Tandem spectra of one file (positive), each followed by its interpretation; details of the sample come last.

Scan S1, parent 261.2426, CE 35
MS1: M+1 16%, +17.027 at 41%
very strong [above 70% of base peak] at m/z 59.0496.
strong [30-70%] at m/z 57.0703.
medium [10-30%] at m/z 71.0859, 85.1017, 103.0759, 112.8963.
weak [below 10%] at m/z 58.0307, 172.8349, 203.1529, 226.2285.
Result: Likely formula C15H32O3 ([M+H]+, ion C15H33O3+). Likely class: Organooxygen compounds. Estimated probability 0.97. tR 14.6 min.
Peaks: 57.0703: C4H9+ | 59.0496: C3H7O+ | 71.0859: C5H11+ | 85.1017: C6H13+ | 103.0759: C5H11O2+
Chance of each structure for C15H32O3 [M+H]+: 1-[2-(2-methoxyethoxy)ethoxy]decane, CCCCCCCCCCOCCOCCOC: 0.45 | something else: 0.55

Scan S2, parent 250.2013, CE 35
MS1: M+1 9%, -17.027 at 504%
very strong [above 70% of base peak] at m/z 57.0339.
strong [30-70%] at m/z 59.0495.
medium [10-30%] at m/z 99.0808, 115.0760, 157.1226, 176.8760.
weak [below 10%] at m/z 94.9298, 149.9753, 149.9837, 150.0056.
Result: Ion formula C12H28NO4+; adduct and structure open. This ion alone may not settle the call. Estimated probability 0.97. tR 14.6 min.
Peaks: 57.0339: C3H5O+ | 59.0495: C3H7O+ | 99.0808: C6H11O+ | 115.0760: C6H11O2+ | 157.1226: C9H17O2+

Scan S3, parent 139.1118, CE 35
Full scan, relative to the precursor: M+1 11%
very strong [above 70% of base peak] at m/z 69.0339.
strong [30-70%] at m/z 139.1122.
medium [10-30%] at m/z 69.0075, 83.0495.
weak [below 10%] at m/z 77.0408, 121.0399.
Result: Ion formula C9H15O+; adduct and structure open. Estimated probability 1.00. tR 14.5 min.
Peaks: 69.0339: C4H5O+ | 83.0495: C5H7O+ | 139.1122: C9H15O+ precursor

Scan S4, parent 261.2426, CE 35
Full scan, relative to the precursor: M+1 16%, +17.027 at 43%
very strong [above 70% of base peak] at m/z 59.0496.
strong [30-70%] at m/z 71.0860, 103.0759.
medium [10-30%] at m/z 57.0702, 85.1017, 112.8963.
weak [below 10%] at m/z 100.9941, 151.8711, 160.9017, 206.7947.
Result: Likely formula C15H32O3 ([M+H]+, ion C15H33O3+). Likely class: Organooxygen compounds. Estimated probability 0.97. tR 14.6 min.
Peaks: 57.0702: C4H9+ | 59.0496: C3H7O+ | 71.0860: C5H11+ | 85.1017: C6H13+ | 103.0759: C5H11O2+
Chance of each structure for C15H32O3 [M+H]+: 1-[2-(2-methoxyethoxy)ethoxy]decane, CCCCCCCCCCOCCOCCOC: 0.45 | something else: 0.55

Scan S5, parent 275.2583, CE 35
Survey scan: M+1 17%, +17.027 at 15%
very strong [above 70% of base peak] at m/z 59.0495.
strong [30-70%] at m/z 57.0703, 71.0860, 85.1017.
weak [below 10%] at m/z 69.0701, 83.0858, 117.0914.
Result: Likely formula C16H34O3 ([M+H]+, ion C16H35O3+). Estimated probability 0.99. tR 14.5 min.
Peaks: 57.0703: C4H9+ | 59.0495: C3H7O+ | 71.0860: C5H11+ | 85.1017: C6H13+ | 117.0914: C6H13O2+
Chance of each structure for C16H34O3 [M+H]+: 1-(1-decoxypropan-2-yloxy)propan-2-ol, CCCCCCCCCCOCC(C)OCC(C)O: 0.11 | CC(C)CCCC(C)CCOCC(C)OCC(C)O (in silico): 0.08 | something else: 0.81

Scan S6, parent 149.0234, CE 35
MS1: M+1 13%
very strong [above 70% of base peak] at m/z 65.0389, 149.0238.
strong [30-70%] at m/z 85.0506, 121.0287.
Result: Ion formula C8H5O3+; adduct and structure open. May be an in-source fragment. Estimated probability 1.00. tR 14.5 min.
Peaks: 65.0389: C5H5+ | 121.0287: C7H5O2+ | 149.0238: C8H5O3+ precursor

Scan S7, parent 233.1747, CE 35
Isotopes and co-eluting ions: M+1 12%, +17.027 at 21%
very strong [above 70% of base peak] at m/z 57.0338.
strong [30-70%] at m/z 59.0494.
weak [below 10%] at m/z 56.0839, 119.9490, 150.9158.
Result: Ion formula C12H25O4+; adduct and structure open. Estimated probability 0.95. tR 14.6 min.
Peaks: 57.0338: C3H5O+ | 59.0494: C3H7O+
Chance of each structure: Tetrapropylene glycol, CC(O)COC(C)COC(C)COC(C)CO as [M+H-H2O]+: 0.04 | CC=COCC(C)OCC(C)OCC(C)O as [M+H]+: 0.04 | CC=COC(C)COCC(C)OCC(C)O as [M+H]+ (in silico): 0.04 | 3-[3-(3-prop-2-enoxypropoxy)propoxy]propan-1-ol, C=CCOCCCOCCCOCCCO as [M+H]+: 0.03 | something else: 0.85

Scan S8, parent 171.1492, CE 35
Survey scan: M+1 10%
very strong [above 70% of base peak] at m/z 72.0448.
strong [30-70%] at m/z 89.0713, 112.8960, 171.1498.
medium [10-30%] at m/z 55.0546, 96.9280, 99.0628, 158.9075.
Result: Likely formula C9H18N2O ([M+H]+, ion C9H19N2O+). Estimated probability 0.93. tR 14.5 min.
Peaks: 55.0546: C4H7+ | 72.0448: C3H6NO+ | 89.0713: C3H9N2O+ | 171.1498: C9H19N2O+ precursor
Chance of each structure for C9H18N2O [M+H]+: 3-Cyclohexyl-1,1-dimethylurea, CN(C)C(=O)NC1CCCCC1: 0.25 | something else: 0.75

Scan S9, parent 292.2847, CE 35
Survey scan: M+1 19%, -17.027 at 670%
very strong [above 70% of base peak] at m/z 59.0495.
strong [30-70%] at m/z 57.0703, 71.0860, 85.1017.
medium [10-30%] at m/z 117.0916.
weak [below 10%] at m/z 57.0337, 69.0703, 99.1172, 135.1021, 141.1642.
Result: Likely formula C16H34O3 ([M+NH4]+, ion C16H38NO3+). Estimated probability 0.95. tR 14.5 min.
Peaks: 57.0703: C4H9+ | 59.0495: C3H7O+ | 71.0860: C5H11+ | 85.1017: C6H13+ | 117.0916: C6H13O2+ | 135.1021: C6H15O3+

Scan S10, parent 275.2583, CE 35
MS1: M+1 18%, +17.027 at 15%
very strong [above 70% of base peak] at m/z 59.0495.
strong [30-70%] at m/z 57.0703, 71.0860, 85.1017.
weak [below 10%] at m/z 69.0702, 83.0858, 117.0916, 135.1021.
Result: Likely formula C16H34O3 ([M+H]+, ion C16H35O3+). Estimated probability 0.99. tR 14.6 min.
Peaks: 57.0703: C4H9+ | 59.0495: C3H7O+ | 69.0702: C5H9+ | 71.0860: C5H11+ | 85.1017: C6H13+ | 117.0916: C6H13O2+
Chance of each structure for C16H34O3 [M+H]+: 1-(1-decoxypropan-2-yloxy)propan-2-ol, CCCCCCCCCCOCC(C)OCC(C)O: 0.11 | CC(C)CCCC(C)CCOCC(C)OCC(C)O (in silico): 0.08 | something else: 0.81

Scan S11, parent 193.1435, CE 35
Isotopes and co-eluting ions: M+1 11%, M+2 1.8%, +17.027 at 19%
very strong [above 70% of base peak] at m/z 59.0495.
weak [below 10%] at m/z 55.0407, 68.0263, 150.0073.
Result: Ion formula C9H21O4+; adduct and structure open. Estimated probability 0.93. tR 14.6 min.
Peaks: 59.0495: C3H7O+

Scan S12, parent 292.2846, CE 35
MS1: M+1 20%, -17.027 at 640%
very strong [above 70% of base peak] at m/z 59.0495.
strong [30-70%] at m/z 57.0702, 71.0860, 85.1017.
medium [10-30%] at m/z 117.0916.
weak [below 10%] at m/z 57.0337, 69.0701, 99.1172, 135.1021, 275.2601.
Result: Likely formula C16H34O3 ([M+NH4]+, ion C16H38NO3+). Estimated probability 0.95. tR 14.4 min.
Peaks: 57.0702: C4H9+ | 59.0495: C3H7O+ | 69.0701: C5H9+ | 71.0860: C5H11+ | 85.1017: C6H13+ | 117.0916: C6H13O2+ | 135.1021: C6H15O3+

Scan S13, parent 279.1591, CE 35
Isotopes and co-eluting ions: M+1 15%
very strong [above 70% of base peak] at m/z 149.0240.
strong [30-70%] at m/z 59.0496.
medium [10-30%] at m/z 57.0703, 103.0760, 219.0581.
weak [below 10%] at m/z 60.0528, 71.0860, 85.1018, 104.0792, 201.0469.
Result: Ion formula C16H23O4+; adduct and structure open. Likely class: Benzene and substituted derivatives. Estimated probability 1.00. tR 14.6 min.
Peaks: 57.0703: C4H9+ | 59.0496: C3H7O+ | 71.0860: C5H11+ | 85.1018: C6H13+ | 103.0760: C5H11O2+ | 149.0240: C8H5O3+
Chance of each structure for C16H22O4 [M+H]+: Octyl hydrogen phthalate, CCCCCCCCOC(=O)c1ccccc1C(=O)O: 0.16 | Diisobutyl phthalate, CC(C)COC(=O)c1ccccc1C(=O)OCC(C)C: 0.06 | Dibutyl phthalate, CCCCOC(=O)c1ccccc1C(=O)OCCCC: 0.05 | something else: 0.73

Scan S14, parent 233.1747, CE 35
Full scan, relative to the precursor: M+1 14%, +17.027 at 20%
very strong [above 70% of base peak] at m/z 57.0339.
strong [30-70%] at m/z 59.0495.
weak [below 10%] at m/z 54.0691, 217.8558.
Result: Ion formula C12H25O4+; adduct and structure open. Estimated probability 0.97. tR 14.4 min.
Peaks: 57.0339: C3H5O+ | 59.0495: C3H7O+

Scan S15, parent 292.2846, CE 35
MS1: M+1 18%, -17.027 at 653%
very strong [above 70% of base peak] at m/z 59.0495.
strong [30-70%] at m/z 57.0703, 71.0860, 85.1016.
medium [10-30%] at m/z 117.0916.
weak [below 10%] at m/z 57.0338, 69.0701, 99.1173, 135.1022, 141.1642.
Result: Likely formula C16H34O3 ([M+NH4]+, ion C16H38NO3+). Estimated probability 0.95. tR 14.6 min.
Peaks: 57.0703: C4H9+ | 59.0495: C3H7O+ | 69.0701: C5H9+ | 71.0860: C5H11+ | 85.1016: C6H13+ | 117.0916: C6H13O2+ | 135.1022: C6H15O3+

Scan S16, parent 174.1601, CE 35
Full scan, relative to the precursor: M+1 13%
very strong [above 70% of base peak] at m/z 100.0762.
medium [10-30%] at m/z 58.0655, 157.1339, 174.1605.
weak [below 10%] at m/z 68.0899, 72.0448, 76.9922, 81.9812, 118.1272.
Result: Likely formula C8H19N3O ([M+H]+, ion C8H20N3O+). Likely class: Carboxylic acids and derivatives. Estimated probability 0.97. tR 14.5 min.
Peaks: 58.0655: C3H8N+ | 72.0448: C3H6NO+ | 100.0762: C5H10NO+ | 157.1339: C8H17N2O+ | 174.1605: C8H20N3O+ precursor
Chance of each structure for C8H19N3O [M+H]+: N-[3-(3-aminopropylamino)propyl]acetamide, CC(=O)NCCCNCCCN: 0.63 | something else: 0.37

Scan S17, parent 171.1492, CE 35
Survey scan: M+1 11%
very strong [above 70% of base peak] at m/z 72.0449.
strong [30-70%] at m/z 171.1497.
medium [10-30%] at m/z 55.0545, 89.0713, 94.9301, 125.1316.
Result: Likely formula C9H18N2O ([M+H]+, ion C9H19N2O+). Estimated probability 0.98. tR 14.6 min.
Peaks: 55.0545: C4H7+ | 72.0449: C3H6NO+ | 89.0713: C3H9N2O+ | 171.1497: C9H19N2O+ precursor
Chance of each structure for C9H18N2O [M+H]+: 3-Cyclohexyl-1,1-dimethylurea, CN(C)C(=O)NC1CCCCC1: 0.33 | N,N,4,4,6-pentamethyl-5,6-dihydro-1,3-oxazin-2-amine, CC1CC(C)(C)N=C(N(C)C)O1: 0.04 | something else: 0.63

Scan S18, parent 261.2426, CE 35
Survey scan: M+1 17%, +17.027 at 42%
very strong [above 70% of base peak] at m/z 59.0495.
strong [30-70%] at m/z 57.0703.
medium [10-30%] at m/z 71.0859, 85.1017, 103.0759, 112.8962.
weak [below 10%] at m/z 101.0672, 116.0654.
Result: Likely formula C15H32O3 ([M+H]+, ion C15H33O3+). Likely class: Organooxygen compounds. Estimated probability 0.97. tR 14.5 min.
Peaks: 57.0703: C4H9+ | 59.0495: C3H7O+ | 71.0859: C5H11+ | 85.1017: C6H13+ | 103.0759: C5H11O2+
Chance of each structure for C15H32O3 [M+H]+: 1-[2-(2-methoxyethoxy)ethoxy]decane, CCCCCCCCCCOCCOCCOC: 0.45 | something else: 0.55

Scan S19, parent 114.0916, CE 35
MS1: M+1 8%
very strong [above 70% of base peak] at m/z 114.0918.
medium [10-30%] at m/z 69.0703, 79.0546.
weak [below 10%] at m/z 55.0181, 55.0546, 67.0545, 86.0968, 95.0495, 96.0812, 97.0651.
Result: Ion formula C6H12NO+; adduct and structure open. Estimated probability 1.00. tR 14.5 min.
Peaks: 55.0181: C3H3O+ | 55.0546: C4H7+ | 67.0545: C5H7+ | 69.0703: C5H9+ | 79.0546: C6H7+ | 86.0968: C5H12N+ | 96.0812: C6H10N+ | 97.0651: C6H9O+ | 114.0918: C6H12NO+ precursor

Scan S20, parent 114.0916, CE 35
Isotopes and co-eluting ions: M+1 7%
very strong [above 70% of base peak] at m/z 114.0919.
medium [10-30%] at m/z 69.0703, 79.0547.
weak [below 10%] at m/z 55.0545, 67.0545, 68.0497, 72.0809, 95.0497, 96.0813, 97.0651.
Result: Ion formula C6H12NO+; adduct and structure open. Estimated probability 1.00. tR 14.6 min.
Peaks: 55.0545: C4H7+ | 67.0545: C5H7+ | 68.0497: C4H6N+ | 69.0703: C5H9+ | 72.0809: C4H10N+ | 79.0547: C6H7+ | 96.0813: C6H10N+ | 97.0651: C6H9O+ | 114.0919: C6H12NO+ precursor

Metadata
Source: Vibrio cholerae
Mass spectrometer: Thermo Fusion Orbitrap
Sample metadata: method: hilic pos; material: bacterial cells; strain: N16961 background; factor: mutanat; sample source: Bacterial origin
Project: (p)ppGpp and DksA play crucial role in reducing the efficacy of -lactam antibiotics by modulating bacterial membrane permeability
